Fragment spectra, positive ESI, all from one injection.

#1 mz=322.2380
strong (>30%): 112.112 [C7H14N+] 154.123 [C9H16NO+] 322.238 [precursor]
medium (5-30%): 111.081 [C7H11O+] 290.103
weak (<5%): 107.086 121.065 149.060 [C9H9O2+] 188.070 224.165 230.081 259.134 262.108 262.147 287.128 287.164 290.140 304.158 305.139 305.175
ID: The ion is C19H32NO3+. Estimated probability 0.97. tR 411 s.

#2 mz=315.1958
strong (>30%): 81.070 [C6H9+] 105.070 [C8H9+] 107.086 [C8H11+] 109.101 [C8H13+] 119.086 [C9H11+] 131.086 [C10H11+] 135.081 [C9H11O+] 143.086 [C11H11+] 145.101 157.101 [C12H13+] 159.081 [C11H11O+] 163.076 [C10H11O2+] 177.091 [C11H13O2+] 183.117 [C14H15+] 201.128 [C14H17O+] 205.085 210.962 213.128 [C15H17O+] 229.123 [C15H17O2+ loss of C5H10O] 297.186 [C20H25O2+ loss of H2O] 315.197 [precursor]
medium (5-30%): 93.070 [C7H9+] 109.065 [C7H9O+] 149.096 [C10H13O+] 191.107 [C12H15O2+] 195.117 [C15H15+] 197.133 [C15H17+] 227.143 [C16H19O+ loss of C4H8O2]
ID: The ion is C20H27O3+. Estimated probability 1.00. tR 398 s.

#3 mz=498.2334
strong (>30%): 81.070 [C6H9+] 93.070 [C7H9+] 95.049 [C6H7O+] 99.044 [C5H7O2+] 107.086 [C8H11+] 109.065 [C7H9O+] 119.086 [C9H11+] 123.081 [C8H11O+] 127.076 [C7H11O2+] 135.081 [C9H11O+] 161.096 [C11H13O+] 189.091 [C12H13O2+] 297.149 325.144 339.159 [C21H23O4+] 343.154 357.171 [C21H25O5+] 367.154 [C22H23O5+] 385.165 [C22H25O6+] 399.181 [C23H27O6+ loss of CH9NO4] 403.178 413.157 417.195 431.173 445.180 449.188 463.197 [C24H31O9+ loss of H2O + NH3] 481.215
ID: C24H36NO10+; most likely C24H32O10 as [M+NH4]+. No structure assigned. Estimated probability 0.97. tR 403 s.

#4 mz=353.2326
strong (>30%): 105.070 [C8H9+] 145.101 229.159 247.169 [C16H23O2+] 299.201 [C20H27O2+ loss of 3 H2O] 317.211 [C20H29O3+ loss of 2 H2O]
medium (5-30%): 81.070 [C6H9+] 91.054 [C7H7+] 93.070 [C7H9+] 95.086 [C7H11+] 107.086 [C8H11+] 109.101 [C8H13+] 119.086 [C9H11+] 121.101 [C9H13+] 131.086 [C10H11+] 133.101 147.117 [C11H15+] 149.096 [C10H13O+] 157.101 [C12H13+] 159.117 [C12H15+] 163.112 [C11H15O+] 173.096 [C12H13O+] 177.091 [C11H13O2+] 191.107 [C12H15O2+] 205.122 [C13H17O2+] 219.138 [C14H19O2+] 231.138 243.138
ID: C20H33O5+; most likely C20H32O5 as [M+H]+. No structure assigned. Estimated probability 0.94. tR 404 s.

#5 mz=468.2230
strong (>30%): 99.044 [C5H7O2+] 109.065 [C7H9O+] 309.149 [C20H21O3+] 313.144 327.160 [C20H23O4+] 355.154 [C21H23O5+] 369.170 [C22H25O5+ loss of CH9NO4] 373.165 [C21H25O6+ loss of C2H9NO3] 387.180 [C22H27O6+ loss of CH7NO3] 391.178 401.160 [C22H25O7+ loss of CH9NO2] 405.192 [C22H29O7+ loss of CH5NO2] 415.175 [C23H27O7+ loss of 2 H2O + NH3] 419.173 433.186 [C23H29O8+ loss of H2O + NH3] 451.201
medium (5-30%): 95.049 [C6H7O+] 107.086 [C8H11+] 119.086 [C9H11+] 123.081 [C8H11O+] 135.081 [C9H11O+] 145.101 267.138 295.133 341.138 [C20H21O5+] 341.175 [C21H25O4+] 383.149 [C22H23O6+ loss of CH11NO3] 415.215
ID: C23H34NO9+; most likely C23H30O9 as [M+NH4]+. No structure assigned. Estimated probability 0.93. tR 407 s.

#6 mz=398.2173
strong (>30%): 215.107 [C14H15O2+] 229.123 243.138 257.118 257.154 [C17H21O2+] 271.133 [C17H19O3+] 275.128 285.113 [C17H17O4+] 285.149 [C18H21O3+] 289.144 [C17H21O4+] 299.164 [C19H23O3+ loss of CH9NO4] 303.123 [C17H19O5+ loss of C3H13NO2] 303.159 [C18H23O4+ loss of C2H9NO3] 317.138 [C18H21O5+ loss of C2H11NO2] 317.175 [C19H25O4+ loss of CH7NO3] 331.118 331.155 [C19H23O5+ loss of CH9NO2] 335.149 [C18H23O6+ loss of C2H9NO] 335.186 [C19H27O5+ loss of CH5NO2] 345.170 [C20H25O5+ loss of 2 H2O + NH3] 349.128 349.166 [C19H25O6+ loss of CH7NO] 363.143 363.181 [C20H27O6+ loss of H2O + NH3] 381.154 381.192 [C20H29O7+ loss of NH3]
medium (5-30%): 321.133 [C17H21O6+ loss of C3H11NO] 345.133
ID: C20H32NO7+; most likely C20H28O7 as [M+NH4]+. No structure assigned. Estimated probability 0.99. tR 407 s.

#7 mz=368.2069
strong (>30%): 273.150 [C17H21O3+ loss of C2H9NO3] 287.165 [C18H23O3+ loss of CH7NO3] 305.176 [C18H25O4+ loss of CH5NO2] 315.160 [C19H23O4+ loss of 2 H2O + NH3] 333.134 333.171 [C19H25O5+ loss of H2O + NH3] 351.144 351.182
medium (5-30%): 145.101 171.117 [C13H15+] 213.128 217.122 [C14H17O2+] 227.143 [C16H19O+] 231.138 [C15H19O2+] 245.155 [C16H21O2+] 255.139 [C17H19O2+] 259.170 [C17H23O2+] 269.155 [C18H21O2+ loss of CH9NO4] 273.114 287.129 291.160 [C17H23O4+ loss of C2H7NO2] 301.145 305.140 [C17H21O5+ loss of C2H9NO] 315.197 319.118 319.156 333.207 336.146
ID: C19H30NO6+; most likely C19H26O6 as [M+NH4]+. No structure assigned. Estimated probability 0.98. tR 417 s.

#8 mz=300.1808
strong (>30%): 223.133 [C13H19O3+ loss of C2H7NO2] 265.144 [C15H21O4+ loss of H2O + NH3] 283.154 [C15H23O5+ loss of NH3]
medium (5-30%): 107.086 [C8H11+] 111.081 [C7H11O+] 113.060 [C6H9O2+] 123.080 [C8H11O+] 125.096 [C8H13O+] 153.091 [C9H13O2+] 163.112 [C11H15O+] 165.091 [C10H13O2+] 177.127 [C12H17O+] 181.086 [C10H13O3+] 181.122 [C11H17O2+] 205.122 [C13H17O2+ loss of C2H9NO3] 207.102 [C12H15O3+ loss of C3H11NO2] 219.138 [C14H19O2+ loss of CH7NO3] 225.112 [C12H17O4+ loss of C3H9NO] 247.133 [C15H19O3+ loss of 2 H2O + NH3]
weak (<5%): 119.086 129.055 [C6H9O3+] 155.107 [C9H15O2+] 179.107 [C11H15O2+] 187.112 [C13H15O+] 195.138 [C12H19O2+] 205.086 233.117 237.149
ID: C15H26NO5+; most likely C15H22O5 as [M+NH4]+. No structure assigned. Estimated probability 0.99. tR 400 s.

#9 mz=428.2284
strong (>30%): 109.065 [C7H9O+] 145.101 149.096 [C10H13O+] 166.123 [C10H16NO+] 189.091 [C12H13O2+] 229.123 [C15H17O2+] 241.123 255.138 287.128 297.185 [C20H25O2+] 301.144 [C18H21O4+] 315.123 [C18H19O5+] 315.159 [C19H23O4+] 315.196 [C20H27O3+] 329.175 [C20H25O4+ loss of CH9NO4] 333.133 [C18H21O6+ loss of C3H13NO2] 333.170 [C19H25O5+ loss of C2H9NO3] 343.154 [C20H23O5+ loss of CH11NO3] 347.149 [C19H23O6+ loss of C2H11NO2] 347.186 [C20H27O5+ loss of CH7NO3] 361.128 361.166 [C20H25O6+ loss of CH9NO2] 365.159 [C19H25O7+ loss of C2H9NO] 375.181 [C21H27O6+ loss of 2 H2O + NH3] 379.139 393.153 393.192 [C21H29O7+ loss of H2O + NH3] 411.164
ID: The ion is C21H34NO8+. Estimated probability 0.99. tR 404 s.

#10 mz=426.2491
strong (>30%): 109.065 [C7H9O+] 139.075 [C8H11O2+] 165.128 [C11H17O+] 175.112 [C12H15O+] 192.138 [C12H18NO+] 193.122 [C12H17O2+] 210.149 [C12H20NO2+] 391.175 408.238 [C22H34NO6+ loss of H2O] 426.250 [precursor]
medium (5-30%): 81.070 [C6H9+] 97.065 [C6H9O+] 107.049 [C7H7O+] 107.086 [C8H11+] 110.060 [C6H8NO+] 133.101 147.117 [C11H15+] 156.102 [C8H14NO2+] 285.149 313.144 [C19H21O4+] 331.154 [C19H23O5+ loss of C3H13NO2] 345.170 [C20H25O5+ loss of C2H11NO2] 359.149 363.181 [C20H27O6+ loss of C2H9NO] 373.164 377.160 394.225 409.186
ID: The ion is C22H36NO7+. Estimated probability 0.99. tR 405 s.

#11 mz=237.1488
strong (>30%): 237.149 [precursor]
medium (5-30%): 107.086 [C8H11+] 109.065 [C7H9O+] 121.065 [C8H9O+] 131.086 [C10H11+] 133.101 135.080 [C9H11O+] 137.060 [C8H9O2+] 159.117 [C12H15+ loss of C2H6O3] 163.075 [C10H11O2+ loss of C4H10O] 177.091 [C11H13O2+ loss of C3H8O] 177.127 [C12H17O+ loss of C2H4O2] 181.086 191.107 [C12H15O2+ loss of C2H6O] 219.138 [C14H19O2+ loss of H2O]
weak (<5%): 93.070 [C7H9+] 99.044 105.070 [C8H9+] 111.081 [C7H11O+] 119.086 [C9H11+] 121.101 [C9H13+] 139.075 [C8H11O2+ loss of C6H10O] 145.101 149.096 [C10H13O+ loss of C4H8O2] 151.076 [C9H11O2+ loss of C5H10O] 159.081 [C11H11O+ loss of C3H10O2] 173.133 [C13H17+ loss of CH2O2 + H2O] 191.143 [C13H19O+ loss of CH2O2]
ID: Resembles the [M+H]+ spectrum of parthenolide (C=C1C(=O)OC2C1CCC(C)=CCCC1(C)OC21, m/z 249.1485); the precursor differs by -C. That gives C14H20O3 ([M+H]+). The scaffold is a hypothesis. tR 399 s.

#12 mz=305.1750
strong (>30%): 115.075 [C6H11O2+] 131.086 [C10H11+] 143.086 [C11H11+] 145.101 157.101 [C12H13+] 171.117 [C13H15+] 183.117 [C14H15+] 185.133 [C14H17+] 195.117 [C15H15+] 199.148 [C15H19+] 209.133 [C16H17+ loss of C2H8O4] 213.128 [C15H17O+ loss of C3H8O3] 227.143 [C16H19O+ loss of C2H6O3] 237.128 [C17H17O+ loss of CH8O3] 245.154 [C16H21O2+ loss of C2H4O2] 255.139 [C17H19O2+ loss of CH6O2] 269.154 [C18H21O2+ loss of 2 H2O] 287.164 [C18H23O3+ loss of H2O] 305.175 [precursor]
medium (5-30%): 105.070 [C8H9+] 159.081 [C11H11O+] 159.117 [C12H15+] 169.101 [C13H13+] 185.096 [C13H13O+] 199.112 [C14H15O+] 238.116 243.138 [C16H19O2+ loss of C2H6O2] 259.169 [C17H23O2+ loss of CH2O2]
ID: The ion is C18H25O4+. Estimated probability 1.00. tR 411 s.

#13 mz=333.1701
strong (>30%): 105.070 [C8H9+] 107.086 [C8H11+] 119.086 [C9H11+] 131.086 [C10H11+] 143.086 [C11H11+] 145.101 157.101 [C12H13+] 159.117 [C12H15+] 169.101 [C13H13+] 171.117 [C13H15+] 173.096 [C12H13O+] 183.117 [C14H15+] 185.133 [C14H17+] 187.112 [C13H15O+] 195.117 [C15H15+] 199.112 [C14H15O+] 209.133 [C16H17+] 211.148 [C16H19+] 213.128 [C15H17O+] 227.143 [C16H19O+] 229.159 [C16H21O+] 255.138 [C17H19O2+ loss of C2H6O3] 269.154 [C18H21O2+ loss of CH2O2 + H2O] 273.149 [C17H21O3+ loss of C2H4O2] 287.165 [C18H23O3+ loss of CH2O2] 315.160 [C19H23O4+ loss of H2O] 315.196 333.170 [precursor]
ID: The ion is C19H25O5+. Estimated probability 0.99. May be an in-source fragment of scan 7. tR 413 s.

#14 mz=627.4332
strong (>30%): 210.149 [C12H20NO2+] 627.434 [precursor]
medium (5-30%): 100.112 [C6H14N+] 111.044 [C6H7O2+] 128.071 [C6H10NO2+] 182.154 [C11H20NO+] 209.165 [C12H21N2O+] 227.176 [C12H23N2O2+] 228.160 [C12H22NO3+] 242.175 [C13H24NO3+] 259.202 [C13H27N2O3+] 336.229 [C18H30N3O3+] 337.213 [C18H29N2O4+] 369.239 [C19H33N2O5+] 467.359 468.344 [C25H46N3O5+] 595.408 [C31H55N4O7+ loss of CH4O]
weak (<5%): 83.086 100.076 140.071 [C7H10NO2+] 368.255 436.318 485.371 609.423
ID: C32H59N4O8+; most likely C32H58N4O8 as [M+H]+. No structure assigned. Likely class: Fatty Acyls. Estimated probability 0.99. tR 403 s.

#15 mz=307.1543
strong (>30%): 81.070 [C6H9+] 83.049 [C5H7O+] 93.070 [C7H9+] 95.086 [C7H11+] 105.070 [C8H9+] 107.086 [C8H11+] 109.065 [C7H9O+] 119.086 [C9H11+] 125.096 [C8H13O+] 133.101 145.101 151.076 [C9H11O2+] 151.112 [C10H15O+] 159.117 [C12H15+] 173.096 [C12H13O+] 185.133 [C14H17+] 187.112 [C13H15O+] 201.128 [C14H17O+] 215.107 [C14H15O2+ loss of C3H8O3] 229.122 [C15H17O2+ loss of C2H6O3] 243.138 [C16H19O2+ loss of CH2O2 + H2O] 247.133 [C15H19O3+ loss of C2H4O2] 261.149 [C16H21O3+ loss of CH2O2] 271.170 289.144 [C17H21O4+ loss of H2O] 289.180 307.155 [precursor]
medium (5-30%): 157.101 [C12H13+]
ID: The ion is C17H23O5+. Estimated probability 1.00. tR 408 s.

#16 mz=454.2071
strong (>30%): 313.144 [C19H21O4+] 327.160 [C20H23O4+] 341.139 [C20H21O5+] 355.192 359.149 [C20H23O6+ loss of C2H9NO3] 373.164 [C21H25O6+ loss of CH7NO3] 373.203 377.160 [C20H25O7+ loss of C2H7NO2] 387.144 [C21H23O7+ loss of CH9NO2] 391.176 [C21H27O7+ loss of CH5NO2] 401.159 [C22H25O7+ loss of 2 H2O + NH3] 401.198 405.154 [C21H25O8+ loss of CH7NO] 419.170 [C22H27O8+ loss of H2O + NH3] 419.212 437.177
medium (5-30%): 95.049 [C6H7O+] 107.086 [C8H11+] 109.065 [C7H9O+] 119.086 [C9H11+] 271.133 [C17H19O3+] 285.149 [C18H21O3+] 299.128 331.155 [C19H23O5+] 341.176 [C21H25O4+] 355.154 [C21H23O5+ loss of CH9NO4] 359.187 [C21H27O5+ loss of CH5NO4] 383.186
ID: C22H32NO9+; most likely C22H28O9 as [M+NH4]+. No structure assigned. Estimated probability 0.97. tR 401 s.

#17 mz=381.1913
strong (>30%): 95.049 [C6H7O+] 107.086 [C8H11+] 109.065 [C7H9O+] 119.086 [C9H11+] 123.081 [C8H11O+] 135.081 [C9H11O+] 145.101 157.101 [C12H13+] 159.117 [C12H15+] 161.096 [C11H13O+] 171.117 [C13H15+] 173.096 [C12H13O+] 215.107 [C14H15O2+] 225.128 229.123 [C15H17O2+] 243.102 243.138 [C16H19O2+] 257.118 257.154 [C17H21O2+] 271.133 [C17H19O3+] 285.149 [C18H21O3+ loss of C2H8O4] 303.159 [C18H23O4+ loss of C2H6O3] 317.175 [C19H25O4+ loss of CH2O2 + H2O] 331.155 [C19H23O5+ loss of CH6O2] 345.170 [C20H25O5+ loss of 2 H2O] 346.173 363.181 [C20H27O6+ loss of H2O] 364.182
ID: The ion is C20H29O7+. Estimated probability 1.00. tR 411 s.

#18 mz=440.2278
strong (>30%): 285.149 299.128 299.165 [C19H23O3+] 313.144 [C19H21O4+] 317.139 327.123 [C19H19O5+] 327.160 [C20H23O4+] 331.155 [C19H23O5+] 341.176 [C21H25O4+ loss of CH9NO4] 345.133 [C19H21O6+ loss of C3H13NO2] 345.171 [C20H25O5+ loss of C2H9NO3] 359.149 [C20H23O6+ loss of C2H11NO2] 359.186 [C21H27O5+ loss of CH7NO3] 373.128 373.166 [C21H25O6+ loss of CH9NO2] 377.159 [C20H25O7+ loss of C2H9NO] 387.181 [C22H27O6+ loss of 2 H2O + NH3] 391.139 405.153 405.192 [C22H29O7+ loss of H2O + NH3] 423.164 423.205
medium (5-30%): 107.086 [C8H11+] 229.123 [C15H17O2+] 271.133 363.144 [C19H23O7+ loss of C3H11NO] 369.170 [C22H25O5+ loss of H9NO3] 391.177
ID: C22H34NO8+; most likely C22H30O8 as [M+NH4]+. No structure assigned. Estimated probability 0.97. tR 400 s.

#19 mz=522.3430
strong (>30%): 110.097 [C7H12N+] 522.343 [precursor]
medium (5-30%): 93.070 [C7H9+] 416.316 [C26H42NO3+] 434.327 [C26H44NO4+ loss of C3H4O3] 486.322 [C29H44NO5+ loss of 2 H2O] 504.333 [C29H46NO6+ loss of H2O]
weak (<5%): 81.034 81.070 82.065 91.054 95.049 95.086 105.070 109.065 135.080 150.128
ID: The ion is C29H48NO7+. Estimated probability 0.99. tR 412 s.

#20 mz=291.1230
strong (>30%): 121.029 [C7H5O2+]
medium (5-30%): 121.065 [C8H9O+] 123.044 [C7H7O2+] 135.081 [C9H11O+] 161.096 [C11H13O+] 171.081 [C12H11O+] 183.065 [C9H11O4+] 185.096 [C13H13O+] 189.091 [C12H13O2+] 197.081 [C10H13O4+ loss of C6H6O] 203.107 [C13H15O2+ loss of C3H4O3] 205.098 213.091 [C14H13O2+ loss of C2H6O3] 217.086 [C13H13O3+ loss of C3H6O2] 231.102 [C14H15O3+ loss of C2H4O2] 245.117 [C15H17O3+ loss of CH2O2] 259.096 [C15H15O4+ loss of CH4O] 273.148 291.124 [precursor]
weak (<5%): 93.070 [C7H9+] 95.049 [C6H7O+] 145.101 157.101 [C12H13+] 171.117 [C13H15+] 173.096 215.107 231.137 241.086 [C15H13O3+ loss of CH6O2]
ID: The ion is C16H19O5+. Estimated probability 0.99. tR 416 s.

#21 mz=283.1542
strong (>30%): 107.086 [C8H11+] 109.065 [C7H9O+] 119.086 [C9H11+] 121.101 [C9H13+] 123.081 [C8H11O+] 125.096 [C8H13O+] 133.101 135.081 [C9H11O+] 145.101 149.096 [C10H13O+] 159.117 [C12H15+] 163.076 [C10H11O2+] 163.112 [C11H15O+] 177.091 [C11H13O2+] 181.086 [C10H13O3+] 187.112 [C13H15O+ loss of C2H8O4] 191.071 191.107 [C12H15O2+ loss of C3H8O3] 205.086 [C12H13O3+ loss of C3H10O2] 205.122 [C13H17O2+ loss of C2H6O3] 219.138 [C14H19O2+ loss of CH2O2 + H2O] 223.097 [C12H15O4+ loss of C3H8O] 223.133 [C13H19O3+ loss of C2H4O2] 233.117 [C14H17O3+ loss of CH6O2] 247.133 [C15H19O3+ loss of 2 H2O] 251.128 [C14H19O4+ loss of CH4O] 265.144 [C15H21O4+ loss of H2O] 283.155 [precursor]
ID: The ion is C15H23O5+. Estimated probability 1.00. tR 402 s.

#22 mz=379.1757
strong (>30%): 93.070 [C7H9+] 107.086 [C8H11+] 109.065 [C7H9O+] 119.086 [C9H11+] 121.101 [C9H13+] 135.081 [C9H11O+] 145.101 157.101 [C12H13+] 159.117 [C12H15+] 171.117 [C13H15+] 173.096 [C12H13O+] 199.112 [C14H15O+] 213.127 [C15H17O+] 227.107 [C15H15O2+] 241.123 [C16H17O2+] 255.138 [C17H19O2+] 269.154 [C18H21O2+] 273.113 [C16H17O4+] 273.149 [C17H21O3+] 283.133 [C18H19O3+ loss of C2H8O4] 301.144 [C18H21O4+ loss of C2H6O3] 315.160 [C19H23O4+ loss of CH2O2 + H2O] 319.155 [C18H23O5+ loss of C2H4O2] 333.171 [C19H25O5+ loss of CH2O2] 343.154 [C20H23O5+ loss of 2 H2O] 361.166 [C20H25O6+ loss of H2O] 362.167 379.177 [precursor]
ID: The ion is C20H27O7+. Estimated probability 1.00. tR 415 s.

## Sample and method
Source given for the study: environmental samples
Acquired on: Q Exactive
Study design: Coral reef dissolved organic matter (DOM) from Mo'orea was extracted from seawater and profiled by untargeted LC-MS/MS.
Material: seawater DOM (PPL extract)
Method: Q Exactive LC-MS/MS, PPL extract
Setting: coral reef, Mo'orea
Title: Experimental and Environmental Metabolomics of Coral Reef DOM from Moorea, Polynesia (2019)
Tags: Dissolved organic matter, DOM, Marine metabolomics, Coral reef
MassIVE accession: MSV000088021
